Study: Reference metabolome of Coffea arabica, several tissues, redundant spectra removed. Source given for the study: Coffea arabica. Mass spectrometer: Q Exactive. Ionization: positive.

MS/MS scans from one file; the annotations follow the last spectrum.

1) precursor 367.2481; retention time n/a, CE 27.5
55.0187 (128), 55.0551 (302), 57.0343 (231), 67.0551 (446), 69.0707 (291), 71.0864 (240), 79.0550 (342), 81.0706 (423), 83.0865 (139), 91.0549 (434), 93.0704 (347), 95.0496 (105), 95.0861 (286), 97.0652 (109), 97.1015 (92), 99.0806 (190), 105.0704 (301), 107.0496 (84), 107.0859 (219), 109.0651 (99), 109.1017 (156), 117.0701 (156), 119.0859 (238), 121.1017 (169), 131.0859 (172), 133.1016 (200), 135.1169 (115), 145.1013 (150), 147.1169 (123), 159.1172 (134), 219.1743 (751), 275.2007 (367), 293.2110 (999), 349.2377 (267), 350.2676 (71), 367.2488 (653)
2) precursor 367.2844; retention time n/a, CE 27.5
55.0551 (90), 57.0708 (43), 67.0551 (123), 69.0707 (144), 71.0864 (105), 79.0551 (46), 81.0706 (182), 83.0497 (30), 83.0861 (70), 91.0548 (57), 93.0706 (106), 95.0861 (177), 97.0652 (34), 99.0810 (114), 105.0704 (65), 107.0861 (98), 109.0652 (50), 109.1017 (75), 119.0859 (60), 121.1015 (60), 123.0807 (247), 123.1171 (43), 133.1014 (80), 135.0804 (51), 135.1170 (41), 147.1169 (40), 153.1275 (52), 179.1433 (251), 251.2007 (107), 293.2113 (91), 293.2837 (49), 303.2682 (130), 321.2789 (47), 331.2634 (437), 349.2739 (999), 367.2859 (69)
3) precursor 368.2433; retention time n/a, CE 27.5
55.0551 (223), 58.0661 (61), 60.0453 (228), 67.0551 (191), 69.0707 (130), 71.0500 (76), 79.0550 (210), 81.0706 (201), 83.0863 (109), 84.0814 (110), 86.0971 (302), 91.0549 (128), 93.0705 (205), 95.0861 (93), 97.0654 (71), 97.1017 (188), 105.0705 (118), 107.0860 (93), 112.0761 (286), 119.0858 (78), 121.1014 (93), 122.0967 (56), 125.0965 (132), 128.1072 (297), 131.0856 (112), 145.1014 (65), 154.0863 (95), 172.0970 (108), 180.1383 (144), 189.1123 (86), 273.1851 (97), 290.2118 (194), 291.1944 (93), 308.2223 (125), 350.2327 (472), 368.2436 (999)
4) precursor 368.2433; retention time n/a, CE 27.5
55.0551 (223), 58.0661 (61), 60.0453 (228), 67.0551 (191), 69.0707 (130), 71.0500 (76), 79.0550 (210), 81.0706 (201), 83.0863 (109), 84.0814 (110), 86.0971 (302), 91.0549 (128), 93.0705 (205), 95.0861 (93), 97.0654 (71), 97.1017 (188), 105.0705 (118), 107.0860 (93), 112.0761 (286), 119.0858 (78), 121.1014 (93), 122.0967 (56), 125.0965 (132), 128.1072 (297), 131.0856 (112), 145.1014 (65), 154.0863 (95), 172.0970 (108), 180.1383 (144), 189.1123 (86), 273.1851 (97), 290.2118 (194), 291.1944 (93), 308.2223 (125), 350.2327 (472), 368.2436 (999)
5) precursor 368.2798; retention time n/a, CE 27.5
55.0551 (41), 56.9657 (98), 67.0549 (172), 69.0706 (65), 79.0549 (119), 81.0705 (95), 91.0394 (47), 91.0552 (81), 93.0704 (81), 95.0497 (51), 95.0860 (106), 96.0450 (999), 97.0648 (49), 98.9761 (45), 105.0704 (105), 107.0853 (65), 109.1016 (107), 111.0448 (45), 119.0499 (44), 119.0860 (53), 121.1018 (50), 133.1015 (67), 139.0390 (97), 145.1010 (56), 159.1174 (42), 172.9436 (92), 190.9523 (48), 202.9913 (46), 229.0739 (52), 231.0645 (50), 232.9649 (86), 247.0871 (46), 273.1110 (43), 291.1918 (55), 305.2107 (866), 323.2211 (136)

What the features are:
1 (367.2481): Composition C21H35O5+; not identified further.
Fragment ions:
  55.0187: C3H3O+
  55.0551: C4H7+
  57.0343: C3H5O+
  67.0551: C5H7+
  69.0707: C5H9+
  71.0864: C5H11+
  79.0550: C6H7+
  81.0706: C6H9+
  83.0865: C6H11+
  91.0549: C7H7+
  93.0704: C7H9+
  95.0496: C6H7O+
  95.0861: C7H11+
  97.0652: C6H9O+
  97.1015: C7H13+
  99.0806: C6H11O+
  105.0704: C8H9+
  107.0496: C7H7O+
  107.0859: C8H11+
  109.0651: C7H9O+
  109.1017: C8H13+
  117.0701: C9H9+
  119.0859: C9H11+
  121.1017: C9H13+
  131.0859: C10H11+
  133.1016: C10H13+
  135.1169: C10H15+
  145.1013: C11H13+
  147.1169: C11H15+
  159.1172: C12H15+
  219.1743: C15H23O+
  275.2007: C18H27O2+
  293.2110: C18H29O3+
  349.2377: C21H33O4+
  367.2488: precursor
2 (367.2844): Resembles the [M+H]+ spectrum of FA 18:2;O (m/z 297.2424); the precursor differs by +C4H6O. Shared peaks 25, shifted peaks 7. Likely C22H38O4, observed as [M+H]+. Treat the relationship as a lead only.
Fragment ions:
  79.0551: C6H7+
  81.0706: C6H9+
  83.0861: C6H11+
  93.0706: C7H9+
  95.0861: C7H11+
  99.0810: C6H11O+
  105.0704: C8H9+
  107.0861: C8H11+
  109.1017: C8H13+
  119.0859: C9H11+
  121.1015: C9H13+
  123.1171: C9H15+
  133.1014: C10H13+
  135.1170: C10H15+
  147.1169: C11H15+
  153.1275: C10H17O+
  179.1433: C12H19O+
  251.2007: C16H27O2+
  293.2113: C18H29O3+
  303.2682: C21H35O+
  321.2789: C21H37O2+
  331.2634: C22H35O2+
  349.2739: C22H37O3+
  367.2859: precursor
3 (368.2433): Composition C20H34NO5+; not identified further.
Fragment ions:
  55.0551: C4H7+
  58.0661: C3H8N+
  60.0453: C2H6NO+
  67.0551: C5H7+
  69.0707: C5H9+
  71.0500: C4H7O+
  79.0550: C6H7+
  81.0706: C6H9+
  83.0863: C6H11+
  84.0814: C5H10N+
  86.0971: C5H12N+
  91.0549: C7H7+
  93.0705: C7H9+
  95.0861: C7H11+
  97.0654: C6H9O+
  97.1017: C7H13+
  105.0705: C8H9+
  107.0860: C8H11+
  112.0761: C6H10NO+
  119.0858: C9H11+
  121.1014: C9H13+
  122.0967: C8H12N+
  125.0965: C8H13O+
  128.1072: C7H14NO+
  131.0856: C10H11+
  145.1014: C11H13+
  154.0863: C8H12NO2+
  172.0970: C8H14NO3+
  180.1383: C11H18NO+
  189.1123: C9H17O4+
  273.1851: C18H25O2+
  290.2118: C18H28NO2+
  308.2223: C18H30NO3+
  350.2327: C20H32NO4+
  368.2436: precursor
4 (368.2433): Composition C20H34NO5+; not identified further.
Fragment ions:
  55.0551: C4H7+
  58.0661: C3H8N+
  60.0453: C2H6NO+
  67.0551: C5H7+
  69.0707: C5H9+
  71.0500: C4H7O+
  79.0550: C6H7+
  81.0706: C6H9+
  83.0863: C6H11+
  84.0814: C5H10N+
  86.0971: C5H12N+
  91.0549: C7H7+
  93.0705: C7H9+
  95.0861: C7H11+
  97.0654: C6H9O+
  97.1017: C7H13+
  105.0705: C8H9+
  107.0860: C8H11+
  112.0761: C6H10NO+
  119.0858: C9H11+
  121.1014: C9H13+
  122.0967: C8H12N+
  125.0965: C8H13O+
  128.1072: C7H14NO+
  131.0856: C10H11+
  145.1014: C11H13+
  154.0863: C8H12NO2+
  172.0970: C8H14NO3+
  180.1383: C11H18NO+
  189.1123: C9H17O4+
  273.1851: C18H25O2+
  290.2118: C18H28NO2+
  308.2223: C18H30NO3+
  350.2327: C20H32NO4+
  368.2436: precursor
5 (368.2798): Composition C21H38NO4+; not identified further.
Fragment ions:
  55.0551: C4H7+
  67.0549: C5H7+
  69.0706: C5H9+
  79.0549: C6H7+
  81.0705: C6H9+
  91.0394: C3H7O3+
  91.0552: C7H7+
  93.0704: C7H9+
  95.0497: C6H7O+
  95.0860: C7H11+
  97.0648: C6H9O+
  105.0704: C8H9+
  107.0853: C8H11+
  109.1016: C8H13+
  111.0448: C6H7O2+
  119.0499: C8H7O+
  119.0860: C9H11+
  121.1018: C9H13+
  133.1015: C10H13+
  139.0390: C7H7O3+
  145.1010: C11H13+
  159.1174: C12H15+
  305.2107: C19H29O3+
